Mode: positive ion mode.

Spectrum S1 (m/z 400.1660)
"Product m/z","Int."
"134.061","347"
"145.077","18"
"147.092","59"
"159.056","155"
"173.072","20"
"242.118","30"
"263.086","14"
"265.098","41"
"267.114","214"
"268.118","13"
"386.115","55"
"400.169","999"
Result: Likely formula C24H21N3O3 ([M+H]+, ion C24H22N3O3+). It comes off at 8.8 min.
Fragment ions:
  400.169 C24H22N3O3+ precursor
  267.114 C16H15N2O2+
  265.098 C16H13N2O2+
  173.072 C10H9N2O+
  159.056 C9H7N2O+
  147.092 C9H11N2+
  145.077 C9H9N2+
  134.061 C8H8NO+

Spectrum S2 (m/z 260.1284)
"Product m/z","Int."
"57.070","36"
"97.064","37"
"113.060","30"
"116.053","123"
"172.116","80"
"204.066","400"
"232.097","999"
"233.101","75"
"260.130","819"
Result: Likely formula C15H17NO3 ([M+H]+, ion C15H18NO3+). It comes off at 8.9 min.
Fragment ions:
  260.130 C15H18NO3+ precursor
  232.097 C13H14NO3+ (loss of C2H4)
  204.066 C11H10NO3+ (loss of C4H8)

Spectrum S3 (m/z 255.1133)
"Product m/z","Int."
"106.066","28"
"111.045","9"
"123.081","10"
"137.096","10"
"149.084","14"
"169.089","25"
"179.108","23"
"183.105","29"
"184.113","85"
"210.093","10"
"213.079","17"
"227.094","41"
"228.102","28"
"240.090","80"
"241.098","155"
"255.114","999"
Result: Ion formula C15H15N2O2+; adduct and structure open. It comes off at 8.9 min.
Fragment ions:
  255.114 C15H15N2O2+ precursor
  241.098 C14H13N2O2+ (loss of CH2)
  240.090 C14H12N2O2+•
  213.079 C13H11NO2+•
  210.093 C14H12NO+ (loss of CH3NO)
  184.113 C13H14N+ (loss of C2HNO2)
  183.105 C13H13N+•
  169.089 C12H11N+•
  123.081 C8H11O+
  111.045 C6H7O2+
  106.066 C7H8N+

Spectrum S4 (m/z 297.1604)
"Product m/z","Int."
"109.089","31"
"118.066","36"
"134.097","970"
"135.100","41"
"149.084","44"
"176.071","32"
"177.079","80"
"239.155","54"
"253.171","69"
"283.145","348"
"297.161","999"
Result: Ion formula C18H21N2O2+; adduct and structure open. It comes off at 8.9 min.
Fragment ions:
  297.161 C18H21N2O2+ precursor
  283.145 C17H19N2O2+ (loss of CH2)
  253.171 C17H21N2+ (loss of CO2)
  134.097 C9H12N+

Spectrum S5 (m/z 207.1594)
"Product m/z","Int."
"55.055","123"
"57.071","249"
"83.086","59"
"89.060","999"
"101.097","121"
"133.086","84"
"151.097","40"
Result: Ion formula C10H23O4+; adduct and structure open. It comes off at 9.1 min.
Fragment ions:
  133.086 C6H13O3+ (loss of C4H10O)
  101.097 C6H13O+
  89.060 C4H9O2+
  83.086 C6H11+
  57.071 C4H9+
  55.055 C4H7+

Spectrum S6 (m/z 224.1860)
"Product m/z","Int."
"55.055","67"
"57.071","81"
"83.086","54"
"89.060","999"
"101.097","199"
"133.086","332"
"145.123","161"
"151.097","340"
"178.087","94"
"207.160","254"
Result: Triethylene glycol monobutyl ether, CCCCOCCOCCOCCO; C10H22O4, [M+NH4]+. No standard was run. It comes off at 9.1 min.
Possible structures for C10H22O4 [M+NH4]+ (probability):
  Triethylene glycol monobutyl ether, CCCCOCCOCCOCCO (98%)
  not listed (2%)
Fragment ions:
  207.160 C10H23O4+ (loss of NH3)
  151.097 C6H15O4+ (loss of C4H11N)
  145.123 C8H17O2+ (loss of C2H9NO2)
  101.097 C6H13O+
  89.060 C4H9O2+
  83.086 C6H11+
  57.071 C4H9+
  55.055 C4H7+

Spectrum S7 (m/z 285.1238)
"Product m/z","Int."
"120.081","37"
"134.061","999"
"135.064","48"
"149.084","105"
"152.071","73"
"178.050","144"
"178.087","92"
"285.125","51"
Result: Likely formula C16H16N2O3 ([M+H]+, ion C16H17N2O3+). It comes off at 9.1 min.
Possible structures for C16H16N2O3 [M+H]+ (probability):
  [2-(methylamino)benzoyl] 2-(methylamino)benzoate, CNc1ccccc1C(=O)OC(=O)c1ccccc1NC (10%)
  not listed (90%)
Fragment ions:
  285.125 C16H17N2O3+ precursor
  178.087 C10H12NO2+
  178.050 C9H8NO3+
  152.071 C8H10NO2+
  149.084 C9H11NO+•
  134.061 C8H8NO+

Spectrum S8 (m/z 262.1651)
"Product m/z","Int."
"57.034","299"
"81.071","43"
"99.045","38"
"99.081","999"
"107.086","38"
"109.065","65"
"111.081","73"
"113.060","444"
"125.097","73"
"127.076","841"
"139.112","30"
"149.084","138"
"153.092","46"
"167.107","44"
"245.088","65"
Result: Likely formula C12H20O5 ([M+NH4]+, ion C12H24NO5+). It comes off at 9.4 min.
Fragment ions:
  167.107 C10H15O2+ (loss of C2H9NO3)
  153.092 C9H13O2+
  127.076 C7H11O2+
  125.097 C8H13O+
  113.060 C6H9O2+
  111.081 C7H11O+
  109.065 C7H9O+
  99.081 C6H11O+
  81.071 C6H9+
  57.034 C3H5O+

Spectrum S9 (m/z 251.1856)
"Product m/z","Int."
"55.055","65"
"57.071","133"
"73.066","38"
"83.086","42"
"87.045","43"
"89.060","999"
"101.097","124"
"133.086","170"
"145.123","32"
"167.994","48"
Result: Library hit: Tetraethyleneglycol monobutyl ether; C12H26O5; [M+H]+; CCCCOCCOCCOCCOCCO. It comes off at 9.4 min.
Fragment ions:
  145.123 C8H17O2+
  133.086 C6H13O3+
  101.097 C6H13O+
  89.060 C4H9O2+
  87.045 C4H7O2+
  83.086 C6H11+
  73.066 C4H9O+
  57.071 C4H9+
  55.055 C4H7+

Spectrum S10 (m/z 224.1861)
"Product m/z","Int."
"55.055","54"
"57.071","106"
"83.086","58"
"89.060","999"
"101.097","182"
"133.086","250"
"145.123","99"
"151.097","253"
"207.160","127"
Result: Triethylene glycol monobutyl ether, CCCCOCCOCCOCCO; C10H22O4, [M+NH4]+. No standard was run. Class: Organooxygen compounds. It comes off at 9.5 min.
Possible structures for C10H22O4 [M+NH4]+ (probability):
  Triethylene glycol monobutyl ether, CCCCOCCOCCOCCO (98%)
  not listed (2%)
Fragment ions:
  207.160 C10H23O4+ (loss of NH3)
  151.097 C6H15O4+ (loss of C4H11N)
  145.123 C8H17O2+ (loss of C2H9NO2)
  101.097 C6H13O+
  89.060 C4H9O2+
  83.086 C6H11+
  57.071 C4H9+
  55.055 C4H7+

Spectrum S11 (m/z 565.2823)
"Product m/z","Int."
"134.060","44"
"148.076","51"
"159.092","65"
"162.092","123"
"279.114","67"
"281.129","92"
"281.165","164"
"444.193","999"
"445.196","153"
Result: Likely formula C34H36N4O4 ([M+H]+, ion C34H37N4O4+). It comes off at 9.7 min.
Fragment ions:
  444.193 C26H26N3O4+
  281.165 C15H23NO4+•
  279.114 C17H15N2O2+
  162.092 C10H12NO+
  159.092 C10H11N2+
  148.076 C9H10NO+
  134.060 C8H8NO+

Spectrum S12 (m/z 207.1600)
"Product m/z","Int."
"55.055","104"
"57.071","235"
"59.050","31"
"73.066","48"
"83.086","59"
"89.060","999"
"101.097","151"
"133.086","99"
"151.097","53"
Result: Triethylene glycol monobutyl ether, CCCCOCCOCCOCCO; C10H22O4, [M+H]+. No standard was run. It comes off at 9.7 min.
Possible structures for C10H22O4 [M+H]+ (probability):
  Triethylene glycol monobutyl ether, CCCCOCCOCCOCCO (91%)
  not listed (9%)
Fragment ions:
  151.097 C6H15O4+ (loss of C4H8)
  133.086 C6H13O3+ (loss of C4H10O)
  101.097 C6H13O+
  89.060 C4H9O2+
  83.086 C6H11+
  73.066 C4H9O+
  57.071 C4H9+
  55.055 C4H7+

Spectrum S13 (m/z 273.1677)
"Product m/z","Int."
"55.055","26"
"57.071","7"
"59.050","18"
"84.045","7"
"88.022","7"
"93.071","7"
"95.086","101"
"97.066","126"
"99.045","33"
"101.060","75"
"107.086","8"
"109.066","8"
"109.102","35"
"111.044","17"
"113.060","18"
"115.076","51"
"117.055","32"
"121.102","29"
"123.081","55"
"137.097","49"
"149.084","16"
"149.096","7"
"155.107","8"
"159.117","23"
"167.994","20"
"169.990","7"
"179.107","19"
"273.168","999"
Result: Ion formula C12H26NaO5+; adduct and structure open. This ion alone may not settle the call. It comes off at 9.7 min.
Fragment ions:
  273.168 C12H26NaO5+ precursor
  137.097 C9H13O+
  123.081 C8H11O+
  121.102 C9H13+
  117.055 C5H9O3+
  115.076 C6H11O2+
  113.060 C6H9O2+
  111.044 C6H7O2+
  109.102 C8H13+
  109.066 C7H9O+
  107.086 C8H11+
  101.060 C5H9O2+
  99.045 C5H7O2+
  97.066 C6H9O+
  95.086 C7H11+
  93.071 C7H9+
  59.050 C3H7O+
  57.071 C4H9+
  55.055 C4H7+

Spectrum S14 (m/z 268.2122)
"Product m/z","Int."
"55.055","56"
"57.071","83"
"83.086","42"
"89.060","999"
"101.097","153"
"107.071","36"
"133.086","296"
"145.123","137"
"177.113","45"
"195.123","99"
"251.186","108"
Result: Tetraethyleneglycol monobutyl ether, CCCCOCCOCCOCCOCCO; C12H26O5, [M+NH4]+. No standard was run. It comes off at 10.0 min.
Possible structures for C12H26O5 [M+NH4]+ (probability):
  Tetraethyleneglycol monobutyl ether, CCCCOCCOCCOCCOCCO (90%)
  not listed (10%)
Fragment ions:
  251.186 C12H27O5+ (loss of NH3)
  195.123 C8H19O5+ (loss of C4H11N)
  145.123 C8H17O2+
  133.086 C6H13O3+
  101.097 C6H13O+
  89.060 C4H9O2+
  83.086 C6H11+
  57.071 C4H9+
  55.055 C4H7+

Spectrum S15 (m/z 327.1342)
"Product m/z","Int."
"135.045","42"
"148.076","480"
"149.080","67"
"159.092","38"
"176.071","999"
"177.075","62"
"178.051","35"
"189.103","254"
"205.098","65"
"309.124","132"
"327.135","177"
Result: Likely formula C18H18N2O4 ([M+H]+, ion C18H19N2O4+). It comes off at 10.0 min.
Fragment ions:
  327.135 C18H19N2O4+ precursor
  309.124 C18H17N2O3+ (loss of H2O)
  205.098 C11H13N2O2+
  189.103 C11H13N2O+
  176.071 C10H10NO2+
  148.076 C9H10NO+
  135.045 C8H7O2+

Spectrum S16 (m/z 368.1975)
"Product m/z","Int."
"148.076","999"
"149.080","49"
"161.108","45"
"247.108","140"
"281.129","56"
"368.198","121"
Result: Ion formula C21H26N3O3+; adduct and structure open. It comes off at 10.2 min.
Fragment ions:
  368.198 C21H26N3O3+ precursor
  281.129 C17H17N2O2+ (loss of C4H9NO)
  247.108 C13H15N2O3+
  161.108 C10H13N2+
  148.076 C9H10NO+

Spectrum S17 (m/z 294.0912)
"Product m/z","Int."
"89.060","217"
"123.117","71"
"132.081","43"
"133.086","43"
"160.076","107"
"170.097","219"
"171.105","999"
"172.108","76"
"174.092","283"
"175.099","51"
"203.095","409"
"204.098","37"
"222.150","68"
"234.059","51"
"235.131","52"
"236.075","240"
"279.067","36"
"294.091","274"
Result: Likely formula C13H15N3O3S ([M+H]+, ion C13H16N3O3S+). It comes off at 10.3 min.
Possible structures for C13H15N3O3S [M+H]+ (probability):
  CN(C)c1cccc2c(S(=O)(=O)NNC=O)cccc12 (in silico) (13%)
  not listed (87%)
Fragment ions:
  294.091 C13H16N3O3S+ precursor
  236.075 C12H14NO2S+ (loss of CH2N2O)
  203.095 C12H13NO2+•
  174.092 C11H12NO+
  171.105 C12H13N+•
  170.097 C12H12N+
  160.076 C10H10NO+
  132.081 C9H10N+

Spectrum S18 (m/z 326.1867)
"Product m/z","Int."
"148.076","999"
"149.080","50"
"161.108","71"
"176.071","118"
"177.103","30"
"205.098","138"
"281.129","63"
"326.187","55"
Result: Likely formula C19H23N3O2 ([M+H]+, ion C19H24N3O2+). It comes off at 10.4 min.
Fragment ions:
  326.187 C19H24N3O2+ precursor
  281.129 C17H17N2O2+ (loss of C2H7N)
  205.098 C11H13N2O2+
  176.071 C10H10NO2+
  161.108 C10H13N2+
  148.076 C9H10NO+

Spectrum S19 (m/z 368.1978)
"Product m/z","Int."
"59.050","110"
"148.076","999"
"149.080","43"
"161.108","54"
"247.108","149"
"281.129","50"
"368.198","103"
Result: Ion formula C21H26N3O3+; adduct and structure open. It comes off at 10.6 min.
Fragment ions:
  368.198 C21H26N3O3+ precursor
  281.129 C17H17N2O2+ (loss of C4H9NO)
  247.108 C13H15N2O3+
  161.108 C10H13N2+
  148.076 C9H10NO+
  59.050 C3H7O+

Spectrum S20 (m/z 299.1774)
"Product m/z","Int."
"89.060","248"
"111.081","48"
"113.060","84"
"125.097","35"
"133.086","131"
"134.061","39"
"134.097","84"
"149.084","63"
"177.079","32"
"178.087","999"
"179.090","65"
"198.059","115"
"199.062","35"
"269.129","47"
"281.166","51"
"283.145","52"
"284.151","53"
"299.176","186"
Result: Ion formula C18H23N2O2+; adduct and structure open. It comes off at 10.6 min.
Fragment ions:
  299.176 C18H23N2O2+ precursor
  281.166 C18H21N2O+ (loss of H2O)
  269.129 C16H17N2O2+ (loss of C2H6)
  178.087 C10H12NO2+
  134.097 C9H12N+
  113.060 C6H9O2+
  111.081 C7H11O+

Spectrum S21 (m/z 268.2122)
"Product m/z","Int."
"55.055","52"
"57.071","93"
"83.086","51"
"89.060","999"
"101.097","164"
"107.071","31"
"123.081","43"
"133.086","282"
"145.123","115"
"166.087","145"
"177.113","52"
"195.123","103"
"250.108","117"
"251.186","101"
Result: [M+NH4]+ of C12H26O5: Tetraethyleneglycol monobutyl ether, CCCCOCCOCCOCCOCCO, or an isomer much like it. It comes off at 10.6 min.
Possible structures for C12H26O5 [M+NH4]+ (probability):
  Tetraethyleneglycol monobutyl ether, CCCCOCCOCCOCCOCCO (44%)
  not listed (56%)
Fragment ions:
  195.123 C8H19O5+ (loss of C4H11N)
  145.123 C8H17O2+
  133.086 C6H13O3+
  123.081 C8H11O+
  101.097 C6H13O+
  89.060 C4H9O2+
  83.086 C6H11+
  57.071 C4H9+
  55.055 C4H7+

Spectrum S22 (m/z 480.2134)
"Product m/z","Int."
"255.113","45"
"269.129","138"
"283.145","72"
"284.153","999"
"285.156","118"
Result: No annotation. It comes off at 10.9 min.

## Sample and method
Source given for the study: environmental samples
Study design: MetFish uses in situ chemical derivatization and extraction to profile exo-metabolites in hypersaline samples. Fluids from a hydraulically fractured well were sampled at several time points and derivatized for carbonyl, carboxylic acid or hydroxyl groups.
Run details: method: hydroxyl derivatization
Project: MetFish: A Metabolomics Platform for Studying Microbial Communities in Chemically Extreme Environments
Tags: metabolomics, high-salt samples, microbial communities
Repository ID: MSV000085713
